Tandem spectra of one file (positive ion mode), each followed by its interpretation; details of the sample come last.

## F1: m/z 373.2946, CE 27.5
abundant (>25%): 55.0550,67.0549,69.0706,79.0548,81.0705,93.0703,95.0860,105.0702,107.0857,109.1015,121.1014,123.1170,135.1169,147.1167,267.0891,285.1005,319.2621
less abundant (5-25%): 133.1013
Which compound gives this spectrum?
Likely formula C21H40O5 ([M+H]+, ion C21H41O5+).
Peaks:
m/z 55.0550 C4H7+
m/z 67.0549 C5H7+
m/z 69.0706 C5H9+
m/z 79.0548 C6H7+
m/z 81.0705 C6H9+
m/z 93.0703 C7H9+
m/z 95.0860 C7H11+
m/z 105.0702 C8H9+
m/z 107.0857 C8H11+
m/z 109.1015 C8H13+
m/z 121.1014 C9H13+
m/z 123.1170 C9H15+
m/z 133.1013 C10H13+
m/z 135.1169 C10H15+
m/z 147.1167 C11H15+
m/z 319.2621 C21H35O2+ (loss of 3 H2O)

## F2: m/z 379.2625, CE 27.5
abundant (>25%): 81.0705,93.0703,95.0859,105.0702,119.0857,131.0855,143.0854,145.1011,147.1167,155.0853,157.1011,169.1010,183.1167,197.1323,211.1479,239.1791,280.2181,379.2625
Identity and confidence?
The ion is C26H35O2+.
Peaks:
m/z 81.0705 C6H9+
m/z 93.0703 C7H9+
m/z 95.0859 C7H11+
m/z 105.0702 C8H9+
m/z 119.0857 C9H11+
m/z 131.0855 C10H11+
m/z 143.0854 C11H11+
m/z 145.1011 C11H13+
m/z 147.1167 C11H15+
m/z 155.0853 C12H11+
m/z 157.1011 C12H13+
m/z 169.1010 C13H13+
m/z 183.1167 C14H15+ (loss of C12H20O2)
m/z 197.1323 C15H17+ (loss of C11H18O2)
m/z 211.1479 C16H19+ (loss of C10H16O2)
m/z 239.1791 C18H23+ (loss of C8H12O2)
m/z 280.2181 C21H28+•
m/z 379.2625 precursor

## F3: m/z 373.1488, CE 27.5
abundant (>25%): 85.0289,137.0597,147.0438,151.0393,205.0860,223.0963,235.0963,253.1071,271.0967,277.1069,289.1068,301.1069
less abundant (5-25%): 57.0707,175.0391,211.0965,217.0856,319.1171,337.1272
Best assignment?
Likely formula C17H24O9 ([M+H]+, ion C17H25O9+).
Peaks:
m/z 57.0707 C4H9+
m/z 85.0289 C4H5O2+
m/z 137.0597 C8H9O2+
m/z 147.0438 C9H7O2+
m/z 151.0393 C8H7O3+
m/z 175.0391 C10H7O3+ (loss of C7H18O6)
m/z 205.0860 C12H13O3+ (loss of C5H12O6)
m/z 211.0965 C11H15O4+ (loss of C6H10O5)
m/z 223.0963 C12H15O4+ (loss of C5H10O5)
m/z 235.0963 C13H15O4+ (loss of C4H10O5)
m/z 253.1071 C13H17O5+ (loss of C4H8O4)
m/z 271.0967 C16H15O4+ (loss of CH10O5)
m/z 277.1069 C15H17O5+ (loss of C2H8O4)
m/z 289.1068 C16H17O5+ (loss of CH8O4)
m/z 301.1069 C17H17O5+ (loss of H8O4)
m/z 319.1171 C17H19O6+ (loss of 3 H2O)
m/z 337.1272 C17H21O7+ (loss of 2 H2O)

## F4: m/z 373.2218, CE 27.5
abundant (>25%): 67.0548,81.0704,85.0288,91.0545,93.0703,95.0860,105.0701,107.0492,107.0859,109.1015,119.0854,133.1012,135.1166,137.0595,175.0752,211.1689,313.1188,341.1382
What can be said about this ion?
Likely formula C19H32O7 ([M+H]+, ion C19H33O7+).
Peaks:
m/z 67.0548 C5H7+
m/z 81.0704 C6H9+
m/z 85.0288 C4H5O2+
m/z 91.0545 C7H7+
m/z 93.0703 C7H9+
m/z 95.0860 C7H11+
m/z 105.0701 C8H9+
m/z 107.0492 C7H7O+
m/z 107.0859 C8H11+
m/z 109.1015 C8H13+
m/z 119.0854 C9H11+
m/z 133.1012 C10H13+
m/z 135.1166 C10H15+
m/z 137.0595 C8H9O2+
m/z 175.0752 C11H11O2+ (loss of C8H22O5)
m/z 211.1689 C13H23O2+ (loss of C6H10O5)

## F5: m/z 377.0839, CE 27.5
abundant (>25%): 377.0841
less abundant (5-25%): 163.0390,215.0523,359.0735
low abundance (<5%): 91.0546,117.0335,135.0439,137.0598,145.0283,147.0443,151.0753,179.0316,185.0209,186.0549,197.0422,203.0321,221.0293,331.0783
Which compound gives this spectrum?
Tentative: Chlorogenic Acid (C16H18O9, [M+Na]+), O=C(C=Cc1ccc(O)c(O)c1)OC1CC(O)(C(=O)O)CC(O)C1O, or a close isomer. The isomer Cryptochlorogenic acid (O=C(C=Cc1ccc(O)c(O)c1)OC1C(O)CC(O)(C(=O)O)CC1O) fits about as well.
Peaks:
m/z 163.0390 C9H7O3+
m/z 179.0316 C7H8NaO4+ (loss of C9H10O5)
m/z 185.0209 C9H6NaO3+ (loss of C7H12O6)
m/z 197.0422 C7H10NaO5+ (loss of C9H8O4)
m/z 215.0523 C7H12NaO6+ (loss of C9H6O3)
m/z 359.0735 C16H16NaO8+ (loss of H2O)
m/z 377.0841 precursor

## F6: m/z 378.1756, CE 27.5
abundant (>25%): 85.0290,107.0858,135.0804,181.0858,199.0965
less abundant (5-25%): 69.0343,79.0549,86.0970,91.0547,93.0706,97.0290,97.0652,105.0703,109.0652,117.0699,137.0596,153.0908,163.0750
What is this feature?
The ion is C16H28NO9+.
Peaks:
m/z 69.0343 C4H5O+
m/z 79.0549 C6H7+
m/z 85.0290 C4H5O2+
m/z 91.0547 C7H7+
m/z 93.0706 C7H9+
m/z 97.0290 C5H5O2+
m/z 97.0652 C6H9O+
m/z 105.0703 C8H9+
m/z 107.0858 C8H11+
m/z 109.0652 C7H9O+
m/z 117.0699 C9H9+
m/z 135.0804 C9H11O+
m/z 137.0596 C8H9O2+
m/z 153.0908 C9H13O2+
m/z 163.0750 C10H11O2+
m/z 181.0858 C10H13O3+ (loss of C6H15NO6)
m/z 199.0965 C10H15O4+ (loss of C6H13NO5)

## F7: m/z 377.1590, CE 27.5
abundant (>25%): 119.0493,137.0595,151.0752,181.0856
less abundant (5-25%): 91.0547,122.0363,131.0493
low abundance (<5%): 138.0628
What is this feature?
Likely formula C20H24O7 ([M+H]+, ion C20H25O7+).
Peaks:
m/z 91.0547 C7H7+
m/z 119.0493 C8H7O+
m/z 131.0493 C9H7O+
m/z 137.0595 C8H9O2+
m/z 151.0752 C9H11O2+
m/z 181.0856 C10H13O3+ (loss of C10H12O4)

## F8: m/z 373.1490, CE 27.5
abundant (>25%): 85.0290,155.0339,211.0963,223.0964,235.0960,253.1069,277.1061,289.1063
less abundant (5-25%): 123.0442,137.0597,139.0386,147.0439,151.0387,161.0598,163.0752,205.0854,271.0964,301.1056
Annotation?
Likely formula C17H24O9 ([M+H]+, ion C17H25O9+).
Peaks:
m/z 85.0290 C4H5O2+
m/z 123.0442 C7H7O2+
m/z 137.0597 C8H9O2+
m/z 139.0386 C7H7O3+
m/z 147.0439 C9H7O2+
m/z 151.0387 C8H7O3+
m/z 155.0339 C7H7O4+
m/z 161.0598 C10H9O2+
m/z 163.0752 C10H11O2+
m/z 205.0854 C12H13O3+ (loss of C5H12O6)
m/z 211.0963 C11H15O4+ (loss of C6H10O5)
m/z 223.0964 C12H15O4+ (loss of C5H10O5)
m/z 235.0960 C13H15O4+ (loss of C4H10O5)
m/z 253.1069 C13H17O5+ (loss of C4H8O4)
m/z 271.0964 C16H15O4+ (loss of CH10O5)
m/z 277.1061 C15H17O5+ (loss of C2H8O4)
m/z 289.1063 C16H17O5+ (loss of CH8O4)

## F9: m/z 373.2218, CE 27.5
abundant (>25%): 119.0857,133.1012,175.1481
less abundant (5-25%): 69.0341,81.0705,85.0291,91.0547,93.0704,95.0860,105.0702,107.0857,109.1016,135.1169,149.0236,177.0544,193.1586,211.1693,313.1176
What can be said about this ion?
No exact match. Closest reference: Linarionoside B, CC1=C(CCC(C)OC2OC(CO)C(O)C(O)C2O)C(C)(C)CC(O)C1 ([M+H]+ 375.2377), shifted by -2.0157 (-H2). (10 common, 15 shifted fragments) That gives C19H32O7 ([M+H]+). The formula is firmer than the structure.
Peaks:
m/z 69.0341 C4H5O+
m/z 81.0705 C6H9+
m/z 85.0291 C4H5O2+
m/z 91.0547 C7H7+
m/z 93.0704 C7H9+
m/z 95.0860 C7H11+
m/z 105.0702 C8H9+
m/z 107.0857 C8H11+
m/z 109.1016 C8H13+
m/z 119.0857 C9H11+
m/z 133.1012 C10H13+
m/z 135.1169 C10H15+
m/z 175.1481 C13H19+ (loss of C6H14O7)
m/z 193.1586 C13H21O+ (loss of C6H12O6)
m/z 211.1693 C13H23O2+ (loss of C6H10O5)

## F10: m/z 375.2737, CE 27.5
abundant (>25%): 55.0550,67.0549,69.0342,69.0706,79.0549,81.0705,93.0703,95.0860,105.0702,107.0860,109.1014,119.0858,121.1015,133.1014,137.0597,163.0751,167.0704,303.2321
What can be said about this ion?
Likely formula C20H38O6 ([M+H]+, ion C20H39O6+). Class: Prenol lipids.
Peaks:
m/z 55.0550 C4H7+
m/z 67.0549 C5H7+
m/z 69.0342 C4H5O+
m/z 69.0706 C5H9+
m/z 79.0549 C6H7+
m/z 81.0705 C6H9+
m/z 93.0703 C7H9+
m/z 95.0860 C7H11+
m/z 105.0702 C8H9+
m/z 107.0860 C8H11+
m/z 109.1014 C8H13+
m/z 119.0858 C9H11+
m/z 121.1015 C9H13+
m/z 133.1014 C10H13+
m/z 137.0597 C8H9O2+
m/z 163.0751 C10H11O2+
m/z 167.0704 C9H11O3+
m/z 303.2321 C20H31O2+ (loss of H8O4)

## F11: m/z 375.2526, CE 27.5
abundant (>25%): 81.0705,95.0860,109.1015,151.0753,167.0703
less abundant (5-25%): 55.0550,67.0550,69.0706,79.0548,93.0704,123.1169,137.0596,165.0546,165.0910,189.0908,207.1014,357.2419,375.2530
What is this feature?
The ion is C23H35O4+.
Peaks:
m/z 55.0550 C4H7+
m/z 67.0550 C5H7+
m/z 69.0706 C5H9+
m/z 79.0548 C6H7+
m/z 81.0705 C6H9+
m/z 93.0704 C7H9+
m/z 95.0860 C7H11+
m/z 109.1015 C8H13+
m/z 123.1169 C9H15+
m/z 137.0596 C8H9O2+
m/z 151.0753 C9H11O2+
m/z 165.0546 C9H9O3+
m/z 165.0910 C10H13O2+
m/z 167.0703 C9H11O3+
m/z 189.0908 C12H13O2+ (loss of C11H22O2)
m/z 207.1014 C12H15O3+ (loss of C11H20O)
m/z 357.2419 C23H33O3+ (loss of H2O)
m/z 375.2530 precursor

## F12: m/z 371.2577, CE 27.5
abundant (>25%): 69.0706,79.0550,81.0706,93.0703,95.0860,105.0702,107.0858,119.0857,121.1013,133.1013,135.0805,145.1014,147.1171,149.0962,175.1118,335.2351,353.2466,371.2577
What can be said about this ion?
Ion formula probably C24H35O3+.
Peaks:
m/z 69.0706 C5H9+
m/z 79.0550 C6H7+
m/z 81.0706 C6H9+
m/z 93.0703 C7H9+
m/z 95.0860 C7H11+
m/z 105.0702 C8H9+
m/z 107.0858 C8H11+
m/z 119.0857 C9H11+
m/z 121.1013 C9H13+
m/z 133.1013 C10H13+
m/z 135.0805 C9H11O+
m/z 145.1014 C11H13+
m/z 147.1171 C11H15+
m/z 149.0962 C10H13O+
m/z 175.1118 C12H15O+ (loss of C12H20O2)
m/z 353.2466 C24H33O2+ (loss of H2O)
m/z 371.2577 precursor

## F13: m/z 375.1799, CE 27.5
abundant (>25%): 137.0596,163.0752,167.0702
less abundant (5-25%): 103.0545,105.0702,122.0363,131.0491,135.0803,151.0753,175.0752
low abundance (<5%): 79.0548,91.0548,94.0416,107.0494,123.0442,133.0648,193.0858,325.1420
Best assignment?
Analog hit: Secoisolariciresinol | COc1cc(CC(CO)C(CO)Cc2ccc(O)c(OC)c2)ccc1O | [M+H-H2O]+ | delta +30.0106 | +CH2O. 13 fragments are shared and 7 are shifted. That gives C21H27O6+. Treat the relationship as a lead only.
Peaks:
m/z 79.0548 C6H7+
m/z 91.0548 C7H7+
m/z 103.0545 C8H7+
m/z 105.0702 C8H9+
m/z 107.0494 C7H7O+
m/z 131.0491 C9H7O+
m/z 133.0648 C9H9O+
m/z 135.0803 C9H11O+
m/z 137.0596 C8H9O2+
m/z 151.0753 C9H11O2+
m/z 163.0752 C10H11O2+
m/z 167.0702 C9H11O3+
m/z 175.0752 C11H11O2+
m/z 193.0858 C11H13O3+ (loss of C10H14O3)

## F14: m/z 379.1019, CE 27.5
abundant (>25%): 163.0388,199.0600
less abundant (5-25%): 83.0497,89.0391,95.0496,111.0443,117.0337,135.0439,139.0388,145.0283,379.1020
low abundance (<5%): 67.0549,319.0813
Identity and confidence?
The ion is C18H19O9+.
Peaks:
m/z 67.0549 C5H7+
m/z 83.0497 C5H7O+
m/z 89.0391 C7H5+
m/z 95.0496 C6H7O+
m/z 111.0443 C6H7O2+
m/z 117.0337 C8H5O+
m/z 135.0439 C8H7O2+
m/z 139.0388 C7H7O3+
m/z 145.0283 C9H5O2+
m/z 163.0388 C9H7O3+
m/z 199.0600 C9H11O5+ (loss of C9H8O4)
m/z 379.1020 precursor
Chance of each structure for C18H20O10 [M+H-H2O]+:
CC(=O)OC1CC(O)(C(=O)O)CC(OC(=O)C=Cc2ccc(O)c(O)c2)C1O (0.23)
CC(=O)OC1C(O)CC(O)(C(=O)O)CC1OC(=O)C=Cc1ccc(O)c(O)c1 (0.20)
other (0.57)

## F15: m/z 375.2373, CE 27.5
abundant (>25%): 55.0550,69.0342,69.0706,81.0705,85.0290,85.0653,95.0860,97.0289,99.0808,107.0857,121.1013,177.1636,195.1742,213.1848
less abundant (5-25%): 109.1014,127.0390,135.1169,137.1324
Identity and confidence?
The ion is C19H35O7+.
Peaks:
m/z 55.0550 C4H7+
m/z 69.0342 C4H5O+
m/z 69.0706 C5H9+
m/z 81.0705 C6H9+
m/z 85.0290 C4H5O2+
m/z 85.0653 C5H9O+
m/z 95.0860 C7H11+
m/z 97.0289 C5H5O2+
m/z 99.0808 C6H11O+
m/z 107.0857 C8H11+
m/z 109.1014 C8H13+
m/z 121.1013 C9H13+
m/z 127.0390 C6H7O3+
m/z 135.1169 C10H15+
m/z 137.1324 C10H17+
m/z 177.1636 C13H21+ (loss of C6H14O7)
m/z 195.1742 C13H23O+ (loss of C6H12O6)
m/z 213.1848 C13H25O2+ (loss of C6H10O5)

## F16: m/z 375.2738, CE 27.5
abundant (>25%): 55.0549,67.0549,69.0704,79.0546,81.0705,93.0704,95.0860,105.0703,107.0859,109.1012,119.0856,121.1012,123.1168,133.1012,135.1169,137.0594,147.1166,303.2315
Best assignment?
Likely formula C20H38O6 ([M+H]+, ion C20H39O6+). Class: Prenol lipids.
Peaks:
m/z 55.0549 C4H7+
m/z 67.0549 C5H7+
m/z 69.0704 C5H9+
m/z 79.0546 C6H7+
m/z 81.0705 C6H9+
m/z 93.0704 C7H9+
m/z 95.0860 C7H11+
m/z 105.0703 C8H9+
m/z 107.0859 C8H11+
m/z 109.1012 C8H13+
m/z 119.0856 C9H11+
m/z 121.1012 C9H13+
m/z 123.1168 C9H15+
m/z 133.1012 C10H13+
m/z 135.1169 C10H15+
m/z 137.0594 C8H9O2+
m/z 147.1166 C11H15+
m/z 303.2315 C20H31O2+ (loss of H8O4)

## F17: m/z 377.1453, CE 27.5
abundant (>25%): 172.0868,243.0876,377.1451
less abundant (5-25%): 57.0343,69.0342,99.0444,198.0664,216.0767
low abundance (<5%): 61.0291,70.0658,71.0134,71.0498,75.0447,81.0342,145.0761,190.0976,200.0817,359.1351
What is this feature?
Riboflavin, C17H20N4O6, [M+H]+, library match (level 2). SMILES Cc1cc2nc3c(=O)[nH]c(=O)nc-3n(CC(O)C(O)C(O)CO)c2cc1C. Class: Organoheterocyclic compounds / Pteridines and derivatives.
Peaks:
m/z 57.0343 C3H5O+
m/z 61.0291 C2H5O2+
m/z 69.0342 C4H5O+
m/z 71.0134 C3H3O2+
m/z 71.0498 C4H7O+
m/z 75.0447 C3H7O2+
m/z 81.0342 C5H5O+
m/z 99.0444 C5H7O2+
m/z 172.0868 C10H10N3+
m/z 190.0976 C10H12N3O+ (loss of C7H9NO5)
m/z 198.0664 C11H8N3O+ (loss of C6H13NO5)
m/z 200.0817 C11H10N3O+ (loss of C6H11NO5)
m/z 216.0767 C11H10N3O2+ (loss of C6H11NO4)
m/z 243.0876 C12H11N4O2+ from *n1c2nc(=O)[nH]c(=O)c-2nc2cc(C)c(C)cc21
m/z 359.1351 C17H19N4O5+ (loss of H2O)
m/z 377.1451 precursor

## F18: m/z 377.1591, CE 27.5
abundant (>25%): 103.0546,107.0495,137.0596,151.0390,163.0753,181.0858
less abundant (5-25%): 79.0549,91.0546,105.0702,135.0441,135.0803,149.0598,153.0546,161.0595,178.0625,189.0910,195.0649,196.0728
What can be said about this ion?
The ion is C20H25O7+.
Peaks:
m/z 79.0549 C6H7+
m/z 91.0546 C7H7+
m/z 103.0546 C8H7+
m/z 105.0702 C8H9+
m/z 107.0495 C7H7O+
m/z 135.0441 C8H7O2+
m/z 135.0803 C9H11O+
m/z 137.0596 C8H9O2+
m/z 149.0598 C9H9O2+
m/z 151.0390 C8H7O3+
m/z 153.0546 C8H9O3+
m/z 161.0595 C10H9O2+
m/z 163.0753 C10H11O2+
m/z 178.0625 C10H10O3+•
m/z 181.0858 C10H13O3+ (loss of C10H12O4)
m/z 189.0910 C12H13O2+ (loss of C8H12O5)
m/z 195.0649 C10H11O4+ (loss of C10H14O3)
m/z 196.0728 C10H12O4+•

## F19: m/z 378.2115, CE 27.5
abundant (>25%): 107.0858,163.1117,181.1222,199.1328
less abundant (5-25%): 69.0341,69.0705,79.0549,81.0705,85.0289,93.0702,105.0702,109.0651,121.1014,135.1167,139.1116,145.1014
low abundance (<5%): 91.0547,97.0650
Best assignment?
Level 3: related to the [M+NH4]+ ion of [(2S,3R,4S,5S,6R)-3,4,5-trihydroxy-6-(hydroxymethyl)oxan-2-yl] (2E,6E)-8-hydroxy-2,6-dimethylocta-2,6-dienoate, CC(=CCO)CCC=C(C)C(=O)OC1OC(CO)C(O)C(O)C1O, with +CH2 (+14.0157 Da). (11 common, 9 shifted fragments) Likely C17H28O8, observed as [M+NH4]+. The formula is firmer than the structure.
Peaks:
m/z 69.0341 C4H5O+
m/z 69.0705 C5H9+
m/z 79.0549 C6H7+
m/z 81.0705 C6H9+
m/z 85.0289 C4H5O2+
m/z 91.0547 C7H7+
m/z 93.0702 C7H9+
m/z 97.0650 C6H9O+
m/z 105.0702 C8H9+
m/z 107.0858 C8H11+
m/z 109.0651 C7H9O+
m/z 121.1014 C9H13+
m/z 135.1167 C10H15+
m/z 139.1116 C9H15O+
m/z 145.1014 C11H13+
m/z 163.1117 C11H15O+
m/z 181.1222 C11H17O2+ (loss of C6H15NO6)
m/z 199.1328 C11H19O3+ (loss of C6H13NO5)

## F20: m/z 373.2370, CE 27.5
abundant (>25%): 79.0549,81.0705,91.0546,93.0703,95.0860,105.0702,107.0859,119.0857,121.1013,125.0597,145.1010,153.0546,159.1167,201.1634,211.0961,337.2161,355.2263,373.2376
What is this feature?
The ion is C23H33O4+.
Peaks:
m/z 79.0549 C6H7+
m/z 81.0705 C6H9+
m/z 91.0546 C7H7+
m/z 93.0703 C7H9+
m/z 95.0860 C7H11+
m/z 105.0702 C8H9+
m/z 107.0859 C8H11+
m/z 119.0857 C9H11+
m/z 121.1013 C9H13+
m/z 125.0597 C7H9O2+
m/z 145.1010 C11H13+
m/z 153.0546 C8H9O3+
m/z 159.1167 C12H15+
m/z 201.1634 C15H21+ (loss of C8H12O4)
m/z 211.0961 C11H15O4+ (loss of C12H18)
m/z 337.2161 C23H29O2+ (loss of 2 H2O)
m/z 355.2263 C23H31O3+ (loss of H2O)
m/z 373.2376 precursor

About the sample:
Species named by the depositors: Kadsura longipedunculata
MS platform: Q Exactive
Title: Reference metabolome of Kadsura longipedunculata, several tissues, redundant spectra removed
